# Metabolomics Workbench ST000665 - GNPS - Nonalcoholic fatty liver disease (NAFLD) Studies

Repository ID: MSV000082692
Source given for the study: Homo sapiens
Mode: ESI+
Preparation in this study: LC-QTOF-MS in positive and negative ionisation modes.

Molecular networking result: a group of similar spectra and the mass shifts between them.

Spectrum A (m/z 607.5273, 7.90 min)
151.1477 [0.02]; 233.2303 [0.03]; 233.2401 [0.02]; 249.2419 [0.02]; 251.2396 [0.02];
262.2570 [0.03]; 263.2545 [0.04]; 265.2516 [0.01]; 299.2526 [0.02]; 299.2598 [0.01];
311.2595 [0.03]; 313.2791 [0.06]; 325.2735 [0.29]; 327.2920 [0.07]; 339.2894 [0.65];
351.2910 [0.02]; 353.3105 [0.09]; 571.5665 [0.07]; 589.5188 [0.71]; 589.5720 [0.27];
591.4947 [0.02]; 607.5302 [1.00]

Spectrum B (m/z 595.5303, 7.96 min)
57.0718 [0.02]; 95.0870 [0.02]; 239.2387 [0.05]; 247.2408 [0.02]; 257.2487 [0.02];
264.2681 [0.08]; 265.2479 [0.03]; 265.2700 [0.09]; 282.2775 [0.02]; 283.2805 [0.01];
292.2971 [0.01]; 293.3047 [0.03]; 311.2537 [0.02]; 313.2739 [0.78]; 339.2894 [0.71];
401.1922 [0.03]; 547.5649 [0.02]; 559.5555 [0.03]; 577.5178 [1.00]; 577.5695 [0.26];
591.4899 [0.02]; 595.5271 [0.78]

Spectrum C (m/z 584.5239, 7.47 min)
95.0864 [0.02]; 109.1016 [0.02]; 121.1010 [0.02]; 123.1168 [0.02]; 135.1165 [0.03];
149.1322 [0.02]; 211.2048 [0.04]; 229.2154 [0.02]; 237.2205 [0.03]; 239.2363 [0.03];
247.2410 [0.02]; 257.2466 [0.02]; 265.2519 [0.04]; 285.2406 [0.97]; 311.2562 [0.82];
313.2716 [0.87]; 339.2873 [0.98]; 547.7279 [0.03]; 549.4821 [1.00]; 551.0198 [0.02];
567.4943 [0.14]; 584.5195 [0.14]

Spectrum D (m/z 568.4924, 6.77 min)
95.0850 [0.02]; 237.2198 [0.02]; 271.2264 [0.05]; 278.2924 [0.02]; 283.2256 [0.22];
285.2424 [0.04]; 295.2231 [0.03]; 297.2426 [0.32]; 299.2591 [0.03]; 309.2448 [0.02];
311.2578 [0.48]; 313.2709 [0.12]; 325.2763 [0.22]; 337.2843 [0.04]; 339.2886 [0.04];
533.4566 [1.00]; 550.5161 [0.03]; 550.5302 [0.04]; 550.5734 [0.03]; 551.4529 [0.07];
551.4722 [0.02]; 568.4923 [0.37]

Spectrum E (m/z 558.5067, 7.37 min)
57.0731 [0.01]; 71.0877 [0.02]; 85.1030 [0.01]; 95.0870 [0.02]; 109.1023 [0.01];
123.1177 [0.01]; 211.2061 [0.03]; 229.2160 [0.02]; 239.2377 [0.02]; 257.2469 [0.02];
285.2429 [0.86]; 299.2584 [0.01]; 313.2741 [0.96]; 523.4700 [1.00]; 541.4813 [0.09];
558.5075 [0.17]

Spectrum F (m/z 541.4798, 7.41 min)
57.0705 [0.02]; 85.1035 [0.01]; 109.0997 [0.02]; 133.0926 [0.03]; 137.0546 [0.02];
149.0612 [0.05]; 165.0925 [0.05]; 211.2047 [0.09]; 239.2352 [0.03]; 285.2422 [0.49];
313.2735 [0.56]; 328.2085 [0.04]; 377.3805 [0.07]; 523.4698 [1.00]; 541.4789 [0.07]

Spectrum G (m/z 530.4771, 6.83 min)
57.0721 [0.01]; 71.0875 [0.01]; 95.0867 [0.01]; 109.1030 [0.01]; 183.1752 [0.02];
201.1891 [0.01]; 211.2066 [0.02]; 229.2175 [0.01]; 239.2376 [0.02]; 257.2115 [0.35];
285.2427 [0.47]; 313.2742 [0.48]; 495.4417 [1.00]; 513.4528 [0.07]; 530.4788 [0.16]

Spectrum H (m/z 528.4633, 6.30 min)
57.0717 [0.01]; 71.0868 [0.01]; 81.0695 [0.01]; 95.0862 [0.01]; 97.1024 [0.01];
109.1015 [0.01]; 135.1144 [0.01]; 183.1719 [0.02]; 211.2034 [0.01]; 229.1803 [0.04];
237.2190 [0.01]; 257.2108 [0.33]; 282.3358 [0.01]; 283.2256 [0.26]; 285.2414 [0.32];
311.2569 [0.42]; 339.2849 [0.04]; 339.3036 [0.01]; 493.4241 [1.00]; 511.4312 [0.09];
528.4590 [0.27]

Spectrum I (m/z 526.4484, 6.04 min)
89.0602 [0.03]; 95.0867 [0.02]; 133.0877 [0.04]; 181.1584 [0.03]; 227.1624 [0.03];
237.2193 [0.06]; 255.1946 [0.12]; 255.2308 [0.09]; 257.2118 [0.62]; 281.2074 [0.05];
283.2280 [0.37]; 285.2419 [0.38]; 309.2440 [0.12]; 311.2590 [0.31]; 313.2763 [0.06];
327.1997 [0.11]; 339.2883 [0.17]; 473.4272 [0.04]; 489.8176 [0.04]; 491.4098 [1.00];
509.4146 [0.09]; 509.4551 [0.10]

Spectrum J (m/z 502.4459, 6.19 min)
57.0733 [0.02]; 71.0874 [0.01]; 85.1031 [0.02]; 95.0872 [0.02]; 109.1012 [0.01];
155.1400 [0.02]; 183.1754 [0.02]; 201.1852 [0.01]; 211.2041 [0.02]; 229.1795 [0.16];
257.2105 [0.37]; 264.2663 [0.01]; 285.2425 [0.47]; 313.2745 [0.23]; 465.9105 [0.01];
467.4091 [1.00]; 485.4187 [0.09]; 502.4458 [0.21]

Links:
G vs J: delta m/z 28.0312, +C2H4
C vs J: delta m/z 82.0780, +C6H10
G vs H: delta m/z 2.0138, +H2
E vs G: delta m/z 28.0297, +C2H4
D vs H: delta m/z 40.0292, +C3H4
H vs I: delta m/z 2.0148, +H2
E vs F: delta m/z 17.0269, +H3N
B vs F: delta m/z 54.0505, +C4H6
A vs B: delta m/z 11.9971, +C

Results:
J: Fragments are those of a diacylglycerol. Mass fits DG 26:0, C29H56O5, as [M+NH4]+.
G: DG 28:0, C31H60O5, [M+NH4]+; diacylglycerol by its class-specific fragments.
C: Fragments: 339.2873 C21H39O3+, 285.2406 C17H33O3+. DG 32:1, C35H66O5, [M+NH4]+; diacylglycerol by its class-specific fragments. Only the total of carbons and double bonds is known.
H: diacylglycerol; DG 28:1; C31H58O5; [M+NH4]+.
E: Fragment formulas: 523.4700 C33H63O4+, 313.2741 C19H37O3+, 285.2429 C17H33O3+. [M+NH4]+ of DG 14:0_16:0, C33H64O5 (rule-based lipid annotation).
D: Main product ions: 533.4566 C34H61O4+, 325.2763 C20H37O3+, 311.2578 C19H35O3+, 297.2426 C18H33O3+, 283.2256 C17H31O3+, 271.2264 C16H31O3+. Lipid: DG 31:2 (C34H62O5, [M+NH4]+).
I: Assigned ions: 491.4098 C31H55O4+, 285.2419 C17H33O3+, 283.2280 C17H31O3+, 257.2118 C15H29O3+. DG 28:2, C31H56O5, [M+NH4]+; diacylglycerol by its class-specific fragments.
F: Assigned ions: 523.4698 C33H63O4+, 313.2735 C19H37O3+, 285.2422 C17H33O3+, 211.2047 C14H27O+. Ion C33H65O5+, likely [M+H]+ of C33H64O5; structure open.
B: Tentative composition C37H71O5+.
A: Ion C38H71O5+, likely [M+H]+ of C38H70O5; structure open.
